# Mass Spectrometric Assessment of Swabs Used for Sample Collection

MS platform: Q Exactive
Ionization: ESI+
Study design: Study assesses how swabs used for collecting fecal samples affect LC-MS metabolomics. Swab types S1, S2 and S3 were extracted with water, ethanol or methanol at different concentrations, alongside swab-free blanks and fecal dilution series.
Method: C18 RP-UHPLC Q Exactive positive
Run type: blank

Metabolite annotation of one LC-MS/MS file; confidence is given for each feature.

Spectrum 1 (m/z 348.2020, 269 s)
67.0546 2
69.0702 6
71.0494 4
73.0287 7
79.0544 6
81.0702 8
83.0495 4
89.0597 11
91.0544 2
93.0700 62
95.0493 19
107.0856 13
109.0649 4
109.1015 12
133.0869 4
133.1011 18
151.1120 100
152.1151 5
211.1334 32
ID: C16H30NO7+; most likely C16H26O7 as [M+NH4]+. No structure assigned. Confidence 0.99.
Peak assignments: m/z 211.1334 C12H19O3+; m/z 151.1120 C10H15O+; m/z 109.1015 C8H13+; m/z 107.0856 C8H11+; m/z 95.0493 C6H7O+; m/z 93.0700 C7H9+; m/z 89.0597 C4H9O2+; m/z 81.0702 C6H9+; m/z 79.0544 C6H7+; m/z 73.0287 C3H5O2+; m/z 71.0494 C4H7O+; m/z 69.0702 C5H9+

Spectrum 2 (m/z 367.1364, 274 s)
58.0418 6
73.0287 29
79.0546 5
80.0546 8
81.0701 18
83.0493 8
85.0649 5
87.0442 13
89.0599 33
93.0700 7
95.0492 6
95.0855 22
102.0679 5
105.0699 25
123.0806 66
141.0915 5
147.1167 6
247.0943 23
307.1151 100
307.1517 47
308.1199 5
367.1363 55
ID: C16H24NaO8+; most likely C16H24O8 as [M+Na]+. No structure assigned. Confidence 0.93.
Peak assignments: m/z 367.1363 C16H24NaO8+ precursor; m/z 307.1151 C14H20NaO6+; m/z 247.0943 C12H16NaO4+; m/z 147.1167 C11H15+; m/z 141.0915 C8H13O2+; m/z 123.0806 C8H11O+; m/z 105.0699 C8H9+; m/z 95.0855 C7H11+; m/z 95.0492 C6H7O+; m/z 93.0700 C7H9+; m/z 89.0599 C4H9O2+; m/z 87.0442 C4H7O2+; m/z 85.0649 C5H9O+; m/z 83.0493 C5H7O+; m/z 81.0701 C6H9+; m/z 79.0546 C6H7+; m/z 73.0287 C3H5O2+
Chance of each structure for C16H24O8 [M+Na]+: CC(=O)OC1C(C)C(C)C(OC(C)=O)C(OC(C)=O)C1OC(C)=O: 25%; [(2R,3S)-2,3,5-triacetyloxyoct-7-enyl] acetate, C=CCC(CC(OC(C)=O)C(COC(C)=O)OC(C)=O)OC(C)=O: 6%; (2,3,4-triacetyloxy-5-methylcyclohexyl)methyl acetate, CC(=O)OCC1CC(C)C(OC(C)=O)C(OC(C)=O)C1OC(C)=O: 5%; [(1R,2S,5R,6S)-2,5,6-triacetyloxycyclooctyl] acetate, CC(=O)OC1CCC(OC(C)=O)C(OC(C)=O)CCC1OC(C)=O: 4%; not listed: 60%

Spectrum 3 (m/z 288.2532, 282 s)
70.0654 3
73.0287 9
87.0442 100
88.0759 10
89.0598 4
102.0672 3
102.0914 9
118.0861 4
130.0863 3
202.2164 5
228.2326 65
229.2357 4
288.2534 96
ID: C16H34NO3+; most likely C16H33NO3 as [M+H]+. No structure assigned. Confidence 0.91.
Peak assignments: m/z 288.2534 C16H34NO3+ precursor; m/z 228.2326 C14H30NO+; m/z 202.2164 C12H28NO+; m/z 102.0914 C5H12NO+; m/z 88.0759 C4H10NO+; m/z 87.0442 C4H7O2+; m/z 73.0287 C3H5O2+
Chance of each structure for C16H33NO3 [M+H]+: CCCCCCCCCCN(CCO)CCOC(C)=O (in silico): 20%; not listed: 80%

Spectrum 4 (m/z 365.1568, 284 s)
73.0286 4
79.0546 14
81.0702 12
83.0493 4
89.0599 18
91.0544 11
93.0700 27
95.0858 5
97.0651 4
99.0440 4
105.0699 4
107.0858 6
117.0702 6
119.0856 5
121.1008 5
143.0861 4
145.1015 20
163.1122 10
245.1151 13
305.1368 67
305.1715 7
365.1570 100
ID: C17H26NaO7+; most likely C17H26O7 as [M+Na]+. No structure assigned. Confidence 0.98.
Peak assignments: m/z 365.1570 C17H26NaO7+ precursor; m/z 305.1368 C15H22NaO5+; m/z 245.1151 C13H18NaO3+; m/z 163.1122 C11H15O+; m/z 145.1015 C11H13+; m/z 143.0861 C11H11+; m/z 121.1008 C9H13+; m/z 119.0856 C9H11+; m/z 117.0702 C9H9+; m/z 107.0858 C8H11+; m/z 105.0699 C8H9+; m/z 99.0440 C5H7O2+; m/z 97.0651 C6H9O+; m/z 95.0858 C7H11+; m/z 93.0700 C7H9+; m/z 91.0544 C7H7+; m/z 89.0599 C4H9O2+; m/z 83.0493 C5H7O+; m/z 81.0702 C6H9+; m/z 79.0546 C6H7+; m/z 73.0286 C3H5O2+

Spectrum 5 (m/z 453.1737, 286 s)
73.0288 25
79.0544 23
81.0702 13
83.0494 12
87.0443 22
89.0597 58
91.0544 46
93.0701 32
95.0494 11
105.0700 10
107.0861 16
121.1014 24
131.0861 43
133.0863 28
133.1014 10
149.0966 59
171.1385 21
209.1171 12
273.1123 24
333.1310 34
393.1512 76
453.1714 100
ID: C20H30NaO10+; most likely C20H30O10 as [M+Na]+. No structure assigned. Class: Carboxylic acids and derivatives. Confidence 0.91.
Peak assignments: m/z 453.1714 C20H30NaO10+ precursor; m/z 393.1512 C18H26NaO8+; m/z 333.1310 C16H22NaO6+; m/z 209.1171 C12H17O3+; m/z 171.1385 C10H19O2+; m/z 149.0966 C10H13O+; m/z 131.0861 C10H11+; m/z 121.1014 C9H13+; m/z 107.0861 C8H11+; m/z 105.0700 C8H9+; m/z 95.0494 C6H7O+; m/z 93.0701 C7H9+; m/z 91.0544 C7H7+; m/z 89.0597 C4H9O2+; m/z 87.0443 C4H7O2+; m/z 83.0494 C5H7O+; m/z 81.0702 C6H9+; m/z 79.0544 C6H7+; m/z 73.0288 C3H5O2+
Chance of each structure for C20H30O10 [M+Na]+: CC(=O)OC(C)CC(CC(CC1CC(OC(C)=O)CC(=O)O1)OC(C)=O)OC(C)=O: 24%; CC(=O)OCC1C(COC(C)=O)C(COC(C)=O)C(COC(C)=O)C1COC(C)=O: 8%; not listed: 68%

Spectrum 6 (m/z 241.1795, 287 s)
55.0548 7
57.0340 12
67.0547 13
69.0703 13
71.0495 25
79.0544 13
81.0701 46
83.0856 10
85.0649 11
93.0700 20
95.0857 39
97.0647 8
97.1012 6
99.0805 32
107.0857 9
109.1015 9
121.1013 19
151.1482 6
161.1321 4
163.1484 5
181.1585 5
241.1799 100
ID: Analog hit: FA 14:1 | [M+H]+ | delta +13.9793 | +O -H2. That gives C14H24O3 ([M+H]+). The scaffold is a hypothesis.
Peak assignments: m/z 241.1799 C14H25O3+ precursor; m/z 121.1013 C9H13+; m/z 109.1015 C8H13+; m/z 107.0857 C8H11+; m/z 99.0805 C6H11O+; m/z 97.1012 C7H13+; m/z 97.0647 C6H9O+; m/z 95.0857 C7H11+; m/z 93.0700 C7H9+; m/z 85.0649 C5H9O+; m/z 83.0856 C6H11+; m/z 81.0701 C6H9+; m/z 79.0544 C6H7+; m/z 71.0495 C4H7O+; m/z 69.0703 C5H9+; m/z 67.0547 C5H7+; m/z 57.0340 C3H5O+; m/z 55.0548 C4H7+

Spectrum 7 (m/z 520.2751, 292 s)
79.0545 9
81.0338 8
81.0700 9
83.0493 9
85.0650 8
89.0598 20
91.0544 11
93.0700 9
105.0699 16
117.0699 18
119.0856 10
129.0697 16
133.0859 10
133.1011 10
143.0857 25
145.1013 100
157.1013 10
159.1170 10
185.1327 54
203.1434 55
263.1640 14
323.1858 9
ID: C24H42NO11+; most likely C24H38O11 as [M+NH4]+. No structure assigned. Confidence 0.93.
Peak assignments: m/z 323.1858 C18H27O5+; m/z 263.1640 C16H23O3+; m/z 203.1434 C14H19O+; m/z 185.1327 C14H17+; m/z 159.1170 C12H15+; m/z 157.1013 C12H13+; m/z 145.1013 C11H13+; m/z 143.0857 C11H11+; m/z 129.0697 C10H9+; m/z 119.0856 C9H11+; m/z 117.0699 C9H9+; m/z 105.0699 C8H9+; m/z 93.0700 C7H9+; m/z 91.0544 C7H7+; m/z 89.0598 C4H9O2+; m/z 85.0650 C5H9O+; m/z 83.0493 C5H7O+; m/z 81.0700 C6H9+; m/z 81.0338 C5H5O+; m/z 79.0545 C6H7+

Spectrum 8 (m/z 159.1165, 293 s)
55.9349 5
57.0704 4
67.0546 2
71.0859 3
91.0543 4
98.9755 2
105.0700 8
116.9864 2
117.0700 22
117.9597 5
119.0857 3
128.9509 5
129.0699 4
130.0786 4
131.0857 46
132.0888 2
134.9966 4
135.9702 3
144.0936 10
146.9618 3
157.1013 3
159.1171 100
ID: Composition C12H15+; not identified further. Confidence 1.00.
Peak assignments: m/z 159.1171 C12H15+ precursor; m/z 144.0936 C11H12+•; m/z 131.0857 C10H11+; m/z 129.0699 C10H9+; m/z 119.0857 C9H11+; m/z 117.0700 C9H9+; m/z 105.0700 C8H9+; m/z 91.0543 C7H7+; m/z 71.0859 C5H11+; m/z 67.0546 C5H7+; m/z 57.0704 C4H9+
Chance of each structure for C12H16O [M+H-H2O]+: 4,6-dimethyl-1,2,3,4-tetrahydronaphthalen-1-ol, Cc1ccc2c(c1)C(C)CCC2O: 9%; 1,6-dimethyl-3,4-dihydro-2H-naphthalen-1-ol, Cc1ccc2c(c1)CCCC2(C)O: 9%; 4,5-dimethyl-1,2,3,4-tetrahydronaphthalen-1-ol, Cc1cccc2c1C(C)CCC2O: 5%; 2,2,5-trimethyl-1,3-dihydroinden-1-ol, Cc1ccc2c(c1)CC(C)(C)C2O: 3%; not listed: 74%

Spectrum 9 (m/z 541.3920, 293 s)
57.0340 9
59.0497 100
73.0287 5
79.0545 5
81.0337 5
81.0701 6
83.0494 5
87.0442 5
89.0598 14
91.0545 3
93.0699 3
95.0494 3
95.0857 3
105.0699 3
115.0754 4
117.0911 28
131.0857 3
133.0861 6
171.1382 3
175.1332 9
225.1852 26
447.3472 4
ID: [M+H]+ of C27H56O10. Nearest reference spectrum PPG (9), CC(O)COC(C)COC(C)COC(C)COC(C)COC(C)COC(C)COC(C)COC(C)CO; the fit is partial, so an isomer is as likely.
Peak assignments: m/z 175.1332 C9H19O3+; m/z 117.0911 C6H13O2+; m/z 115.0754 C6H11O2+; m/z 59.0497 C3H7O+; m/z 57.0340 C3H5O+

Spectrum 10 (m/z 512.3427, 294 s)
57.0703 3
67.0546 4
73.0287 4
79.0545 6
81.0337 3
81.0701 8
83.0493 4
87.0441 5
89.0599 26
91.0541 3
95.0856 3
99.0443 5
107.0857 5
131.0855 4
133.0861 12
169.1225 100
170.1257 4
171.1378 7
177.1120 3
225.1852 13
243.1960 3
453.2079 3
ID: C24H50NO10+; most likely C24H46O10 as [M+NH4]+. No structure assigned. Confidence 0.91.
Peak assignments: m/z 225.1852 C14H25O2+; m/z 171.1378 C10H19O2+; m/z 169.1225 C10H17O2+; m/z 131.0855 C10H11+; m/z 107.0857 C8H11+; m/z 99.0443 C5H7O2+; m/z 89.0599 C4H9O2+; m/z 87.0441 C4H7O2+; m/z 81.0701 C6H9+; m/z 79.0545 C6H7+; m/z 73.0287 C3H5O2+

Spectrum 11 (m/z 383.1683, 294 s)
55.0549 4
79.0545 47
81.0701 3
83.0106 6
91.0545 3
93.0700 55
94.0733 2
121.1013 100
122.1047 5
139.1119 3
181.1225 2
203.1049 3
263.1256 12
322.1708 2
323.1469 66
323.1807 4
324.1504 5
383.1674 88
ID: C17H28NaO8+; most likely C17H28O8 as [M+Na]+. No structure assigned. Class: Carboxylic acids and derivatives. Confidence 0.95.
Peak assignments: m/z 383.1674 C17H28NaO8+ precursor; m/z 323.1469 C15H24NaO6+; m/z 263.1256 C13H20NaO4+; m/z 121.1013 C9H13+; m/z 93.0700 C7H9+; m/z 83.0106 C2H4NaO2+; m/z 79.0545 C6H7+
Chance of each structure for C17H28O8 [M+Na]+: 4,6,8-triacetyloxynonan-2-yl acetate, CC(=O)OC(C)CC(CC(CC(C)OC(C)=O)OC(C)=O)OC(C)=O: 6%; [(2R,3R,4R,5S)-3,4,5-triacetyloxynonan-2-yl] acetate, CCCCC(OC(C)=O)C(OC(C)=O)C(OC(C)=O)C(C)OC(C)=O: 4%; not listed: 90%

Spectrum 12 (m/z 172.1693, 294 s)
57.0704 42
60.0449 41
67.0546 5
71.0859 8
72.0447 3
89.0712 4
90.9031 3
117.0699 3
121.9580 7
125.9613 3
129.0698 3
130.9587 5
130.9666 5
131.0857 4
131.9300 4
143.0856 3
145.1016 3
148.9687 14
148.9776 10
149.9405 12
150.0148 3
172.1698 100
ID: C10H22NO+; most likely C10H21NO as [M+H]+. No structure assigned. Confidence 0.97.
Peak assignments: m/z 172.1698 C10H22NO+ precursor; m/z 72.0447 C3H6NO+; m/z 71.0859 C5H11+; m/z 67.0546 C5H7+; m/z 60.0449 C2H6NO+; m/z 57.0704 C4H9+
Chance of each structure for C10H21NO [M+H]+: N-octylacetamide, CCCCCCCCNC(C)=O: 18%; not listed: 82%

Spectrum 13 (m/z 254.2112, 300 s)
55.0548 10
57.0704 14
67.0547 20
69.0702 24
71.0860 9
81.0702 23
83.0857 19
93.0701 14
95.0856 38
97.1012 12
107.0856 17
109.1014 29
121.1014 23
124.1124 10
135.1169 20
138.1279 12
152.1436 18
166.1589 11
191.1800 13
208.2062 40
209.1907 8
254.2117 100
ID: Composition C15H28NO2+; not identified further. Confidence 0.99.
Peak assignments: m/z 254.2117 C15H28NO2+ precursor; m/z 209.1907 C14H25O+; m/z 208.2062 C14H26N+; m/z 191.1800 C14H23+; m/z 166.1589 C11H20N+; m/z 152.1436 C10H18N+; m/z 138.1279 C9H16N+; m/z 135.1169 C10H15+; m/z 124.1124 C8H14N+; m/z 121.1014 C9H13+; m/z 109.1014 C8H13+; m/z 107.0856 C8H11+; m/z 97.1012 C7H13+; m/z 95.0856 C7H11+; m/z 93.0701 C7H9+; m/z 83.0857 C6H11+; m/z 81.0702 C6H9+; m/z 71.0860 C5H11+; m/z 69.0702 C5H9+; m/z 67.0547 C5H7+; m/z 57.0704 C4H9+; m/z 55.0548 C4H7+

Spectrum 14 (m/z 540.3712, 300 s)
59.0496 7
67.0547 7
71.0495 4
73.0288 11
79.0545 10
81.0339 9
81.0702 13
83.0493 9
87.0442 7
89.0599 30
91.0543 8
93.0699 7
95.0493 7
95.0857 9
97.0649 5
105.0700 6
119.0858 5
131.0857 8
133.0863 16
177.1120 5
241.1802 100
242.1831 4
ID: C26H54NO10+; most likely C26H50O10 as [M+NH4]+. No structure assigned. Confidence 0.94.
Peak assignments: m/z 241.1802 C14H25O3+; m/z 131.0857 C10H11+; m/z 119.0858 C9H11+; m/z 105.0700 C8H9+; m/z 97.0649 C6H9O+; m/z 95.0857 C7H11+; m/z 95.0493 C6H7O+; m/z 93.0699 C7H9+; m/z 91.0543 C7H7+; m/z 89.0599 C4H9O2+; m/z 87.0442 C4H7O2+; m/z 83.0493 C5H7O+; m/z 81.0702 C6H9+; m/z 81.0339 C5H5O+; m/z 79.0545 C6H7+; m/z 73.0288 C3H5O2+; m/z 71.0495 C4H7O+; m/z 67.0547 C5H7+; m/z 59.0496 C3H7O+

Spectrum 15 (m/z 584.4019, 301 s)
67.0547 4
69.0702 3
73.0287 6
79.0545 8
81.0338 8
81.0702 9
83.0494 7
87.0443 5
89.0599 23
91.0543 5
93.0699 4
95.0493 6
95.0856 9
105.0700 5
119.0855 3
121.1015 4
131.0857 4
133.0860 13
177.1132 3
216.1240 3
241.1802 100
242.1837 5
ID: C28H58NO11+; most likely C28H54O11 as [M+NH4]+. No structure assigned. Confidence 0.95.
Peak assignments: m/z 241.1802 C14H25O3+; m/z 131.0857 C10H11+; m/z 105.0700 C8H9+; m/z 95.0856 C7H11+; m/z 95.0493 C6H7O+; m/z 91.0543 C7H7+; m/z 89.0599 C4H9O2+; m/z 87.0443 C4H7O2+; m/z 83.0494 C5H7O+; m/z 81.0702 C6H9+; m/z 81.0338 C5H5O+; m/z 79.0545 C6H7+; m/z 73.0287 C3H5O2+; m/z 67.0547 C5H7+

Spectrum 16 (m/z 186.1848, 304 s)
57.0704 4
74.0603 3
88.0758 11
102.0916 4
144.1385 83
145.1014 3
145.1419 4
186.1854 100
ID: C11H24NO+; most likely C11H23NO as [M+H]+. No structure assigned. Confidence 0.99.
Peak assignments: m/z 186.1854 C11H24NO+ precursor; m/z 144.1385 C8H18NO+; m/z 102.0916 C5H12NO+; m/z 88.0758 C4H10NO+; m/z 57.0704 C4H9+
Chance of each structure for C11H23NO [M+H]+: N-propyloctanamide, CCCCCCCC(=O)NCCC: 23%; N-propan-2-yloctanamide, CCCCCCCC(=O)NC(C)C: 10%; not listed: 67%

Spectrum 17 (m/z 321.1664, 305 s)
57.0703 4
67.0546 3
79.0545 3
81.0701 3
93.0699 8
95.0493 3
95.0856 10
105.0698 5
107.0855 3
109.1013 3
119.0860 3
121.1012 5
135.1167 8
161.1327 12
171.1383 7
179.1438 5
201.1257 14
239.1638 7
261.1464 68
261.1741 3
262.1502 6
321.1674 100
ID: C16H26NaO5+; most likely C16H26O5 as [M+Na]+. No structure assigned. Confidence 0.92.
Peak assignments: m/z 321.1674 C16H26NaO5+ precursor; m/z 261.1464 C14H22NaO3+; m/z 239.1638 C14H23O3+; m/z 201.1257 C12H18NaO+; m/z 179.1438 C12H19O+; m/z 171.1383 C10H19O2+; m/z 161.1327 C12H17+; m/z 135.1167 C10H15+; m/z 121.1012 C9H13+; m/z 119.0860 C9H11+; m/z 107.0855 C8H11+; m/z 105.0698 C8H9+; m/z 95.0856 C7H11+; m/z 95.0493 C6H7O+; m/z 93.0699 C7H9+; m/z 81.0701 C6H9+; m/z 79.0545 C6H7+; m/z 67.0546 C5H7+; m/z 57.0703 C4H9+

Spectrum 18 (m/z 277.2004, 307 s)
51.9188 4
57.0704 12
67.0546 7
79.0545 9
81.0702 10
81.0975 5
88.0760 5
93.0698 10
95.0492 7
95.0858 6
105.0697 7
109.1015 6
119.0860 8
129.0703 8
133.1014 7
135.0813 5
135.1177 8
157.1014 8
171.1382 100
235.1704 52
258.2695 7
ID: C14H29O5+; most likely C14H28O5 as [M+H]+. No structure assigned. Class: Fatty Acyls. Confidence 0.97.
Peak assignments: m/z 171.1382 C10H19O2+; m/z 135.1177 C10H15+; m/z 135.0813 C9H11O+; m/z 129.0703 C10H9+; m/z 119.0860 C9H11+; m/z 109.1015 C8H13+; m/z 105.0697 C8H9+; m/z 95.0858 C7H11+; m/z 95.0492 C6H7O+; m/z 93.0698 C7H9+; m/z 81.0702 C6H9+; m/z 79.0545 C6H7+; m/z 67.0546 C5H7+; m/z 57.0704 C4H9+
Chance of each structure for C14H28O5 [M+H]+: 2-[2-(2-hydroxyethoxy)ethoxy]ethyl octanoate, CCCCCCCC(=O)OCCOCCOCCO: 34%; 2-[2-(2-hydroxyethoxy)ethoxy]ethyl 2-ethylhexanoate, CCCCC(CC)C(=O)OCCOCCOCCO: 4%; not listed: 62%

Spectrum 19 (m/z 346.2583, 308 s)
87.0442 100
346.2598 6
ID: Composition C18H36NO5+; not identified further. Confidence 0.99.
Peak assignments: m/z 346.2598 C18H36NO5+ precursor; m/z 87.0442 C4H7O2+

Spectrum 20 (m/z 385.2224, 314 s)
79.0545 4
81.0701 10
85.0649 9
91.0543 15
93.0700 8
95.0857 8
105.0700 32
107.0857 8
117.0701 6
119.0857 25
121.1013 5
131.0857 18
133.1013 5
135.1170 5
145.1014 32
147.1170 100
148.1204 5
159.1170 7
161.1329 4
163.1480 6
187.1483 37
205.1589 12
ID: C20H33O7+; most likely C20H32O7 as [M+H]+. No structure assigned. Confidence 0.93.
Peak assignments: m/z 205.1589 C14H21O+; m/z 187.1483 C14H19+; m/z 163.1480 C12H19+; m/z 161.1329 C12H17+; m/z 159.1170 C12H15+; m/z 147.1170 C11H15+; m/z 145.1014 C11H13+; m/z 135.1170 C10H15+; m/z 131.0857 C10H11+; m/z 121.1013 C9H13+; m/z 119.0857 C9H11+; m/z 117.0701 C9H9+; m/z 107.0857 C8H11+; m/z 105.0700 C8H9+; m/z 95.0857 C7H11+; m/z 93.0700 C7H9+; m/z 91.0543 C7H7+; m/z 85.0649 C5H9O+; m/z 81.0701 C6H9+; m/z 79.0545 C6H7+
